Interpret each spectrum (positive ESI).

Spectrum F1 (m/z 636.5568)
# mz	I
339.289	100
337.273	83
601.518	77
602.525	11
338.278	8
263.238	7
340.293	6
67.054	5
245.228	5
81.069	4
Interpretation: Fragments: 601.518 C39H69O4+, 339.289 C21H39O3+, 337.273 C21H37O3+, 67.054 C5H7+. [M+NH4]+ of DG 18:1_18:2, C39H70O5 (rule-based lipid annotation).

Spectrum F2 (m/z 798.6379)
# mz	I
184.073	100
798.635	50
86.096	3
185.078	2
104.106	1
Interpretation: C46H89NO7P+; most likely C46H88NO7P as [M+H]+. No structure assigned. Estimated probability 0.99.

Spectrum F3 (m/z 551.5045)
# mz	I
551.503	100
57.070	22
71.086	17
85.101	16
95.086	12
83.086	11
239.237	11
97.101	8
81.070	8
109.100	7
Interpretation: Fragments: 85.101 C6H13+, 71.086 C5H11+, 57.070 C4H9+. Composition C35H67O4+; not identified further. Estimated probability 1.00.

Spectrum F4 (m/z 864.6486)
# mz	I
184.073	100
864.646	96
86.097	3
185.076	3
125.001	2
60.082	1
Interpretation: PC 42:5, C50H90NO8P, [M+H]+; phosphatidylcholine by its class-specific fragments.

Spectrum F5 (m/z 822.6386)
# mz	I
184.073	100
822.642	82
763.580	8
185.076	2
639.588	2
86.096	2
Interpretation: Lipid: PC O-40:5 (C48H88NO7P, [M+H]+). Sum composition; the individual chains are not resolved.

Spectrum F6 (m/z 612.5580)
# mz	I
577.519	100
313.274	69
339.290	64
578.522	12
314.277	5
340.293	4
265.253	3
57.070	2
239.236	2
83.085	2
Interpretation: Fragments: 577.519 C37H69O4+, 339.290 C21H39O3+, 313.274 C19H37O3+. Head-group and chain ions give diacylglycerol: DG 16:0_18:1, C37H70O5, [M+NH4]+. Double-bond positions are not determined.

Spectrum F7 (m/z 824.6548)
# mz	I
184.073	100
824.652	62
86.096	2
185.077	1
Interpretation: [M+H]+ of PC O-40:4, C48H90NO7P. Estimated probability 0.93.

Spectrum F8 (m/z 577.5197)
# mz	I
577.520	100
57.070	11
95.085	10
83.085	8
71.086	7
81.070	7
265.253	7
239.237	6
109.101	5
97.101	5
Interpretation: Assigned ions: 95.085 C7H11+, 83.085 C6H11+, 57.070 C4H9+. Composition C37H69O4+; not identified further. Estimated probability 1.00.

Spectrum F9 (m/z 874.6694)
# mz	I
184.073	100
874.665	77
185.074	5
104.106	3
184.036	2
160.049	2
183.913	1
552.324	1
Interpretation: [M+H]+ of PC O-44:7, C52H92NO7P (rule-based lipid annotation).

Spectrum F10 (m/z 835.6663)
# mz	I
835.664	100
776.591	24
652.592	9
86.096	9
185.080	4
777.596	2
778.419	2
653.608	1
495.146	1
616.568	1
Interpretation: Fragments: 776.591 C44H84NNaO6P+, 86.096 C5H12N+. [M+Na]+ of SM 42:2;O2, C47H93N2O6P. Estimated probability 0.96.

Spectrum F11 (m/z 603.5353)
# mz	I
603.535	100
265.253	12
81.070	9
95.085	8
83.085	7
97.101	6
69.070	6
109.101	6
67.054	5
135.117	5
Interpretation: Peaks explained: 265.253 C18H33O+, 95.085 C7H11+, 83.085 C6H11+, 81.070 C6H9+. Composition C39H71O4+; not identified further. Estimated probability 1.00.

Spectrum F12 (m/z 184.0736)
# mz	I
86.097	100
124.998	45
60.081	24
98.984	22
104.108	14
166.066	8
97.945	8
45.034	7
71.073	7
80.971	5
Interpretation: Main product ions: 98.984 H4O4P+, 86.097 C5H12N+, 60.081 C3H10N+. Composition C5H15NO4P+; not identified further. Estimated probability 1.00.

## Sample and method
Organism: Homo sapiens
Mass spectrometer: 6545 Q-TOF LC/MS
Dose: 40 uL injection
Dataset: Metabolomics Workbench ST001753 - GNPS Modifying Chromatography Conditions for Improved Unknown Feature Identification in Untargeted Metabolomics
